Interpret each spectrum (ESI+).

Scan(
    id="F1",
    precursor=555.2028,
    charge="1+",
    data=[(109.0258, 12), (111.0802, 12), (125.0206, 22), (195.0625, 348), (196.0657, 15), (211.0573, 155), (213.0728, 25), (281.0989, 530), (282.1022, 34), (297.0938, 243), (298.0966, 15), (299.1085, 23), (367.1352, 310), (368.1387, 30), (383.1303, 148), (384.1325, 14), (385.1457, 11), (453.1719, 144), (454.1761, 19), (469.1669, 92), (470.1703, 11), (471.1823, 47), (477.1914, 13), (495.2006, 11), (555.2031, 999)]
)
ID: Likely formula C24H36O13 ([M+Na]+, ion C24H36NaO13+). (p = 0.99). Retention 5.1 min.
Fragment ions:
555.2031 = precursor
471.1823 = C20H32NaO11+ (loss of C4H4O2)
469.1669 = C20H30NaO11+ (loss of C4H6O2)
453.1719 = C20H30NaO10+
383.1303 = C16H24NaO9+
367.1352 = C16H24NaO8+
299.1085 = C12H20NaO7+
297.0938 = C12H18NaO7+
281.0989 = C12H18NaO6+
213.0728 = C8H14NaO5+
211.0573 = C8H12NaO5+
195.0625 = C8H12NaO4+
125.0206 = C4H6NaO3+

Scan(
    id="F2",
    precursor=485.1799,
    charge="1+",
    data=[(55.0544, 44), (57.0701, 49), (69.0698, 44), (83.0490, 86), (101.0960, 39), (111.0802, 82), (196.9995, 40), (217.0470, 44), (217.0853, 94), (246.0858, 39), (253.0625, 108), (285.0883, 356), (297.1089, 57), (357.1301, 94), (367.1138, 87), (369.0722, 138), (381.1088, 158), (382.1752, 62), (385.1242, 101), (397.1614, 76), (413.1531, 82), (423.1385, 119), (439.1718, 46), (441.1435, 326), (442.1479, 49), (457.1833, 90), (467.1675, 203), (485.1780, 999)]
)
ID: The ion is best explained as C20H22FN10O4+. Retention 5.1 min.
Fragment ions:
485.1780 = precursor
467.1675 = C20H20FN10O3+ (loss of H2O)
457.1833 = C19H22FN10O3+ (loss of CO)
441.1435 = C19H18FN8O4+ (loss of CH4N2)
439.1718 = C19H21N9O4+•
423.1385 = C18H17N9O4+•
413.1531 = C17H19N9O4+•
385.1242 = C15H15N9O4+•
381.1088 = C18H14FN6O3+
367.1138 = C17H15N6O4+
111.0802 = C7H11O+
101.0960 = C6H13O+
83.0490 = C5H7O+
69.0698 = C5H9+
57.0701 = C4H9+
55.0544 = C4H7+

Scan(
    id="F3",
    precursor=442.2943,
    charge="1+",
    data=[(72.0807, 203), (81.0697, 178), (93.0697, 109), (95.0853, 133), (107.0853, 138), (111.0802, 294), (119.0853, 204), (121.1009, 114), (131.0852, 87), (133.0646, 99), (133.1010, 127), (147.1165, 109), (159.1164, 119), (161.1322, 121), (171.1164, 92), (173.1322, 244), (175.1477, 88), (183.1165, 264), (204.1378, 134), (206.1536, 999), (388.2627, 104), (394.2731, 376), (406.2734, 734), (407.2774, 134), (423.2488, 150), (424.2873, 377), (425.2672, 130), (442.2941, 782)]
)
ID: Ion formula C27H40NO4+; adduct and structure open. (p = 0.98). Retention 5.1 min.
Fragment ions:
442.2941 = precursor
425.2672 = C27H37O4+ (loss of NH3)
406.2734 = C27H36NO2+ (loss of 2 H2O)
394.2731 = C26H36NO2+ (loss of CH4O2)
388.2627 = C27H34NO+ (loss of 3 H2O)
206.1536 = C13H20NO+
204.1378 = C13H18NO+
183.1165 = C14H15+
175.1477 = C13H19+
173.1322 = C13H17+
171.1164 = C13H15+
161.1322 = C12H17+
159.1164 = C12H15+
147.1165 = C11H15+
133.1010 = C10H13+
133.0646 = C9H9O+
131.0852 = C10H11+
121.1009 = C9H13+
119.0853 = C9H11+
111.0802 = C7H11O+
107.0853 = C8H11+
95.0853 = C7H11+
93.0697 = C7H9+
81.0697 = C6H9+
72.0807 = C4H10N+

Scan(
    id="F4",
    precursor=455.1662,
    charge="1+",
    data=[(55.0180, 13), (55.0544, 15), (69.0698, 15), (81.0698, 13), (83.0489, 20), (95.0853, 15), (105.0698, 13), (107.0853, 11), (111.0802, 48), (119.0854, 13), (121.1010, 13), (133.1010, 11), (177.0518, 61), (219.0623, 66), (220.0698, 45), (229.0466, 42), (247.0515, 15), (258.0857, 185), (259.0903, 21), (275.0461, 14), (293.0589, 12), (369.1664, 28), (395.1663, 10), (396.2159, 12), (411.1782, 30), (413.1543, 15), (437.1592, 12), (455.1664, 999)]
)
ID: Likely formula C23H28O8 ([M+Na]+, ion C23H28NaO8+). (p = 0.99). Retention 5.1 min.
Fragment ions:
455.1664 = precursor
411.1782 = C22H28NaO6+ (loss of CO2)
369.1664 = C20H26NaO5+ (loss of C3H2O3)
258.0857 = C13H15NaO4+•
229.0466 = C11H10NaO4+
220.0698 = C10H13NaO4+•
219.0623 = C10H12NaO4+
177.0518 = C8H10NaO3+
133.1010 = C10H13+
121.1010 = C9H13+
119.0854 = C9H11+
111.0802 = C7H11O+
107.0853 = C8H11+
105.0698 = C8H9+
95.0853 = C7H11+
83.0489 = C5H7O+
81.0698 = C6H9+
69.0698 = C5H9+
55.0544 = C4H7+
55.0180 = C3H3O+

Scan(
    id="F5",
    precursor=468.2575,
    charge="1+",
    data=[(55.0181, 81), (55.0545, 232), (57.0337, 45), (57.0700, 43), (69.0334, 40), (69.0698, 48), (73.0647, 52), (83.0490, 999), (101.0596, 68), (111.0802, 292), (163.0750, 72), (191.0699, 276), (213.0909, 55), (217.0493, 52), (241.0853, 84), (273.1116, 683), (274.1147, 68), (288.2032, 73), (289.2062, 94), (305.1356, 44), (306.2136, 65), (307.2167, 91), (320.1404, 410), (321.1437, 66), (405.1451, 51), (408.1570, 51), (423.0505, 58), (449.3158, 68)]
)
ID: Likely formula C24H34O8 ([M+NH4]+, ion C24H38NO8+). (p = 0.98). Retention 5.2 min.
Fragment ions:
320.1404 = C21H20O3+•
241.0853 = C15H13O3+
217.0493 = C12H9O4+
213.0909 = C14H13O2+
191.0699 = C11H11O3+
163.0750 = C10H11O2+
111.0802 = C7H11O+
101.0596 = C5H9O2+
83.0490 = C5H7O+
73.0647 = C4H9O+
69.0698 = C5H9+
69.0334 = C4H5O+
57.0700 = C4H9+
57.0337 = C3H5O+
55.0545 = C4H7+
55.0181 = C3H3O+

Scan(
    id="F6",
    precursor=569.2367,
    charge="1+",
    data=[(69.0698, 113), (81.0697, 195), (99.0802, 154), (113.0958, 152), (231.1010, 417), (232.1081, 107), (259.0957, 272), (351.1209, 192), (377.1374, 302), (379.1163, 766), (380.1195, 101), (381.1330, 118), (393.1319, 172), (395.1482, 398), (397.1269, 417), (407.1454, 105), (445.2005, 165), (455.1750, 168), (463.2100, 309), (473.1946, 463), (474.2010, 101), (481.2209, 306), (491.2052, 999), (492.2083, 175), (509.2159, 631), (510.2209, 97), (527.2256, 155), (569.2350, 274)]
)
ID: Ion formula C31H37O10+; adduct and structure open. (p = 0.96). Retention 5.2 min.
Fragment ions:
569.2350 = precursor
527.2256 = C29H35O9+ (loss of C2H2O)
509.2159 = C29H33O8+ (loss of C2H4O2)
491.2052 = C29H31O7+ (loss of C2H6O3)
481.2209 = C28H33O7+ (loss of C3H4O3)
474.2010 = C29H30O6+•
473.1946 = C29H29O6+ (loss of C2H8O4)
463.2100 = C28H31O6+
445.2005 = C28H29O5+
397.1269 = C22H21O7+
395.1482 = C23H23O6+
393.1319 = C23H21O6+
381.1330 = C22H21O6+
379.1163 = C22H19O6+
377.1374 = C23H21O5+
351.1209 = C21H19O5+
259.0957 = C15H15O4+
232.1081 = C14H16O3+•
231.1010 = C14H15O3+
113.0958 = C7H13O+
99.0802 = C6H11O+
81.0697 = C6H9+
69.0698 = C5H9+

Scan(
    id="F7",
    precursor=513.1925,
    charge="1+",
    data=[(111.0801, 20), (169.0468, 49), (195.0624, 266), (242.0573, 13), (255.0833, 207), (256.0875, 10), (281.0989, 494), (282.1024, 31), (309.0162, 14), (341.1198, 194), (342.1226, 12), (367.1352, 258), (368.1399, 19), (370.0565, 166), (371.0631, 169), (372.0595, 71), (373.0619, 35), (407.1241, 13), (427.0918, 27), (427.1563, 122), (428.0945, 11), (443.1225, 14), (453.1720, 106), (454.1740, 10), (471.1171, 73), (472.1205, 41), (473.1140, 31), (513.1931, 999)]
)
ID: Likely formula C22H34O12 ([M+Na]+, ion C22H34NaO12+). (p = 0.99). Retention 5.2 min.
Fragment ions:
513.1931 = precursor
453.1720 = C20H30NaO10+ (loss of C2H4O2)
427.1563 = C18H28NaO10+ (loss of C4H6O2)
367.1352 = C16H24NaO8+
341.1198 = C14H22NaO8+
281.0989 = C12H18NaO6+
255.0833 = C10H16NaO6+
195.0624 = C8H12NaO4+
169.0468 = C6H10NaO4+
111.0801 = C7H11O+
Ranked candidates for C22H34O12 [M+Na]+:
CC(=O)OC(C)CC(=O)OC(C)CC(=O)OC(C)CC(=O)OC(C)CC(=O)OC(C)CC(=O)O (in silico): 0.12
other: 0.88

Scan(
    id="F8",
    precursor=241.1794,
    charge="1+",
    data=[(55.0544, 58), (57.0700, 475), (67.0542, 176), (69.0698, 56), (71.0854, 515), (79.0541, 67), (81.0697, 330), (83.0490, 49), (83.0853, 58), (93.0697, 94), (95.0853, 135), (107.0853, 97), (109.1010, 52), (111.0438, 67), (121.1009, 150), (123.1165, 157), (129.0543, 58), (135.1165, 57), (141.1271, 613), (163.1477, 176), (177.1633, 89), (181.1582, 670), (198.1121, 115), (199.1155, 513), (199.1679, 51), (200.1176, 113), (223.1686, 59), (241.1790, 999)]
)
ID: Ion formula C14H25O3+; adduct and structure open. (p = 1.00). Retention 5.2 min.
Fragment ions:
241.1790 = precursor
223.1686 = C14H23O2+ (loss of H2O)
181.1582 = C12H21O+ (loss of C2H4O2)
177.1633 = C13H21+ (loss of CH2O2 + H2O)
163.1477 = C12H19+ (loss of C2H6O3)
141.1271 = C9H17O+
135.1165 = C10H15+
129.0543 = C6H9O3+
123.1165 = C9H15+
121.1009 = C9H13+
111.0438 = C6H7O2+
109.1010 = C8H13+
107.0853 = C8H11+
95.0853 = C7H11+
93.0697 = C7H9+
83.0853 = C6H11+
83.0490 = C5H7O+
81.0697 = C6H9+
79.0541 = C6H7+
71.0854 = C5H11+
69.0698 = C5H9+
67.0542 = C5H7+
57.0700 = C4H9+
55.0544 = C4H7+

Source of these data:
Organism: Alternaria
Instrument: Q Exactive
Study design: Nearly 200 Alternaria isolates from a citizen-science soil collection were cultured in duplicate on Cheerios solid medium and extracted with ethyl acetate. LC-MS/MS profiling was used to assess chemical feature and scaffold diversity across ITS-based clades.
Material: fungal culture extract
Method: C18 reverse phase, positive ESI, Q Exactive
Extract: ethyl acetate
Time: 3 weeks
Dataset: Chemical and Genetic Fungal Diversity
MassIVE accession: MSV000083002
